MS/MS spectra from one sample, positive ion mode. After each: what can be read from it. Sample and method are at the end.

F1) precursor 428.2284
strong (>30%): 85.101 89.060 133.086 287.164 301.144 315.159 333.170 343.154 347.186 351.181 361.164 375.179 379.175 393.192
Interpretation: Ion C21H34NO8+, likely [M+NH4]+ of C21H30O8; structure open. Confidence 0.96. RT = 476 s.
Peak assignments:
- m/z 393.192 C21H29O7+ (loss of H2O + NH3)
- m/z 379.175 C20H27O7+ (loss of CH7NO)
- m/z 361.164 C20H25O6+ (loss of CH9NO2)
- m/z 351.181 C19H27O6+ (loss of C2H7NO2)
- m/z 347.186 C20H27O5+ (loss of CH7NO3)
- m/z 343.154 C20H23O5+ (loss of CH11NO3)
- m/z 333.170 C19H25O5+ (loss of C2H9NO3)
- m/z 315.159 C19H23O4+
- m/z 301.144 C18H21O4+
- m/z 287.164 C18H23O3+
- m/z 89.060 C4H9O2+
- m/z 85.101 C6H13+

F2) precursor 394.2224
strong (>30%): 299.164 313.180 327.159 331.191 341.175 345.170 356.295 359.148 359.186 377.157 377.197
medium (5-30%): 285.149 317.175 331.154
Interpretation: Ion C21H32NO6+, likely [M+NH4]+ of C21H28O6; structure open. Confidence 0.96. RT = 476 s.
Peak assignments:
- m/z 377.197 C21H29O6+ (loss of NH3)
- m/z 359.186 C21H27O5+ (loss of H2O + NH3)
- m/z 345.170 C20H25O5+ (loss of CH7NO)
- m/z 341.175 C21H25O4+ (loss of 2 H2O + NH3)
- m/z 331.191 C20H27O4+ (loss of CH5NO2)
- m/z 331.154 C19H23O5+ (loss of C2H9NO)
- m/z 327.159 C20H23O4+ (loss of CH9NO2)
- m/z 317.175 C19H25O4+ (loss of C2H7NO2)
- m/z 313.180 C20H25O3+ (loss of CH7NO3)
- m/z 299.164 C19H23O3+ (loss of C2H9NO3)
- m/z 285.149 C18H21O3+

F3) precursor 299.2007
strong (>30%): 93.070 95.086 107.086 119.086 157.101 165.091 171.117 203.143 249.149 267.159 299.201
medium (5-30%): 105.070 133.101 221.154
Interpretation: The ion is C20H27O2+. Confidence 1.00. RT = 478 s.
Peak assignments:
- m/z 299.201 C20H27O2+ precursor
- m/z 221.154 C14H21O2+ (loss of C6H6)
- m/z 203.143 C14H19O+ (loss of C6H8O)
- m/z 171.117 C13H15+
- m/z 165.091 C10H13O2+
- m/z 157.101 C12H13+
- m/z 119.086 C9H11+
- m/z 107.086 C8H11+
- m/z 105.070 C8H9+
- m/z 95.086 C7H11+
- m/z 93.070 C7H9+

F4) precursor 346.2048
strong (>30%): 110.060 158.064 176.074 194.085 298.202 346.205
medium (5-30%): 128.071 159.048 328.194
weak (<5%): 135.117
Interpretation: Tentative composition C17H32NO4S+. Confidence 0.87. RT = 480 s.
Peak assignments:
- m/z 346.205 C17H32NO4S+ precursor
- m/z 328.194 C17H30NO3S+ (loss of H2O)
- m/z 298.202 C16H28NO4+ (loss of CH4S)
- m/z 194.085 C7H16NO3S+
- m/z 176.074 C7H14NO2S+
- m/z 159.048 C7H11O2S+
- m/z 158.064 C7H12NOS+
- m/z 135.117 C10H15+
- m/z 128.071 C6H10NO2+
- m/z 110.060 C6H8NO+

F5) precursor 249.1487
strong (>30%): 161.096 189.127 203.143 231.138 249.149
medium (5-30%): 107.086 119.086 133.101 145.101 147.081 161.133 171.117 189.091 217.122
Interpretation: The ion is C15H21O3+. Confidence 1.00. RT = 480 s.
Peak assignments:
- m/z 249.149 C15H21O3+ precursor
- m/z 231.138 C15H19O2+ (loss of H2O)
- m/z 217.122 C14H17O2+ (loss of CH4O)
- m/z 203.143 C14H19O+ (loss of CH2O2)
- m/z 189.127 C13H17O+ (loss of C2H4O2)
- m/z 189.091 C12H13O2+ (loss of C3H8O)
- m/z 171.117 C13H15+ (loss of C2H6O3)
- m/z 161.133 C12H17+ (loss of C3H4O3)
- m/z 161.096 C11H13O+ (loss of C4H8O2)
- m/z 147.081 C10H11O+
- m/z 145.101 C11H13+
- m/z 119.086 C9H11+
- m/z 107.086 C8H11+

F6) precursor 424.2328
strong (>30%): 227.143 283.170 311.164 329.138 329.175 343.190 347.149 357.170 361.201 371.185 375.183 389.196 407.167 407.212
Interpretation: Ion C22H34NO7+, likely [M+NH4]+ of C22H30O7; structure open. Confidence 0.97. RT = 482 s.
Peak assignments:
- m/z 389.196 C22H29O6+ (loss of H2O + NH3)
- m/z 371.185 C22H27O5+ (loss of 2 H2O + NH3)
- m/z 361.201 C21H29O5+ (loss of CH5NO2)
- m/z 357.170 C21H25O5+ (loss of CH9NO2)
- m/z 347.149 C19H23O6+ (loss of C3H11NO)
- m/z 343.190 C21H27O4+ (loss of CH7NO3)
- m/z 329.175 C20H25O4+ (loss of C2H9NO3)
- m/z 311.164 C20H23O3+
- m/z 283.170 C19H23O2+
- m/z 227.143 C16H19O+

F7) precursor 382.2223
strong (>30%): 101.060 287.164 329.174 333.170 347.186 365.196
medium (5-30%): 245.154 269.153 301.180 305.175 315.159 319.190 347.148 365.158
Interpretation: Ion C20H32NO6+, likely [M+NH4]+ of C20H28O6; structure open. Confidence 0.97. RT = 485 s.
Peak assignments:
- m/z 365.196 C20H29O6+ (loss of NH3)
- m/z 347.186 C20H27O5+ (loss of H2O + NH3)
- m/z 333.170 C19H25O5+ (loss of CH7NO)
- m/z 329.174 C20H25O4+ (loss of 2 H2O + NH3)
- m/z 319.190 C19H27O4+ (loss of CH5NO2)
- m/z 315.159 C19H23O4+ (loss of CH9NO2)
- m/z 305.175 C18H25O4+ (loss of C2H7NO2)
- m/z 301.180 C19H25O3+ (loss of CH7NO3)
- m/z 287.164 C18H23O3+ (loss of C2H9NO3)
- m/z 269.153 C18H21O2+
- m/z 245.154 C16H21O2+
- m/z 101.060 C5H9O2+

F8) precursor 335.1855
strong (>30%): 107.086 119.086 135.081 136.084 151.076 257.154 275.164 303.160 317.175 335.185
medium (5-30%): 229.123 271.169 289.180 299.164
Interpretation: The ion is C19H27O5+. Confidence 0.98. RT = 486 s.
Peak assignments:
- m/z 335.185 C19H27O5+ precursor
- m/z 317.175 C19H25O4+ (loss of H2O)
- m/z 303.160 C18H23O4+ (loss of CH4O)
- m/z 299.164 C19H23O3+ (loss of 2 H2O)
- m/z 289.180 C18H25O3+ (loss of CH2O2)
- m/z 275.164 C17H23O3+ (loss of C2H4O2)
- m/z 271.169 C18H23O2+ (loss of CH2O2 + H2O)
- m/z 257.154 C17H21O2+ (loss of C2H6O3)
- m/z 229.123 C15H17O2+
- m/z 151.076 C9H11O2+
- m/z 135.081 C9H11O+
- m/z 119.086 C9H11+
- m/z 107.086 C8H11+

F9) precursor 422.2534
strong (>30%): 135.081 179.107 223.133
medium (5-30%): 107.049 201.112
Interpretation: Ion C23H36NO6+, likely [M+NH4]+ of C23H32O6; structure open. Confidence 0.98. RT = 487 s.
Chance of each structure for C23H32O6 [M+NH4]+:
- CC(C)(c1ccc(OCCOCCO)cc1)c1ccc(OCCOCCO)cc1: 18%
- CC(C)(c1ccc(OCCO)cc1)c1ccc(OCCOCCOCCO)cc1 (in silico): 18%
- other: 64%
Peak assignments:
- m/z 223.133 C13H19O3+
- m/z 201.112 C10H17O4+
- m/z 179.107 C11H15O2+
- m/z 135.081 C9H11O+
- m/z 107.049 C7H7O+

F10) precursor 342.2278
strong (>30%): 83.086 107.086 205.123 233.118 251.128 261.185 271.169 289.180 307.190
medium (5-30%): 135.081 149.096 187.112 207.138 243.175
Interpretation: Ion C18H32NO5+, likely [M+NH4]+ of C18H28O5; structure open. Confidence 0.99. RT = 487 s.
Peak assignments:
- m/z 307.190 C18H27O4+ (loss of H2O + NH3)
- m/z 289.180 C18H25O3+ (loss of 2 H2O + NH3)
- m/z 271.169 C18H23O2+ (loss of H9NO3)
- m/z 261.185 C17H25O2+ (loss of CH7NO3)
- m/z 243.175 C17H23O+ (loss of CH9NO4)
- m/z 207.138 C13H19O2+
- m/z 187.112 C13H15O+
- m/z 149.096 C10H13O+
- m/z 135.081 C9H11O+
- m/z 107.086 C8H11+
- m/z 83.086 C6H11+

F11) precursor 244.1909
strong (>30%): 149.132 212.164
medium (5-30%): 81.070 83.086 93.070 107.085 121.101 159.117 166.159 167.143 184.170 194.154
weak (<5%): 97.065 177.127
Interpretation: The ion is C13H26NO3+. Likely class: Fatty Acyls. Confidence 1.00. RT = 488 s.
Peak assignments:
- m/z 212.164 C12H22NO2+ (loss of CH4O)
- m/z 194.154 C12H20NO+ (loss of CH6O2)
- m/z 184.170 C11H22NO+ (loss of C2H4O2)
- m/z 177.127 C12H17O+ (loss of CH9NO2)
- m/z 167.143 C11H19O+ (loss of C2H7NO2)
- m/z 166.159 C11H20N+ (loss of C2H6O3)
- m/z 159.117 C12H15+ (loss of CH11NO3)
- m/z 149.132 C11H17+ (loss of C2H9NO3)
- m/z 121.101 C9H13+
- m/z 107.085 C8H11+
- m/z 97.065 C6H9O+
- m/z 93.070 C7H9+
- m/z 83.086 C6H11+
- m/z 81.070 C6H9+

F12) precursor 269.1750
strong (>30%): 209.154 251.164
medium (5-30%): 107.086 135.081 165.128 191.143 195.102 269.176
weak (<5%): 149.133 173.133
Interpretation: Ion C15H25O4+, likely [M+H]+ of C15H24O4; structure open. Confidence 0.93. RT = 488 s.
Peak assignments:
- m/z 269.176 C15H25O4+ precursor
- m/z 251.164 C15H23O3+ (loss of H2O)
- m/z 209.154 C13H21O2+ (loss of C2H4O2)
- m/z 195.102 C11H15O3+ (loss of C4H10O)
- m/z 191.143 C13H19O+ (loss of C2H6O3)
- m/z 173.133 C13H17+ (loss of C2H8O4)
- m/z 165.128 C11H17O+
- m/z 149.133 C11H17+
- m/z 135.081 C9H11O+
- m/z 107.086 C8H11+

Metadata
Source given for the study: Ocean Environmental Samples
Mass spectrometer: Q Exactive
Sample: method: Q Exactive
Project: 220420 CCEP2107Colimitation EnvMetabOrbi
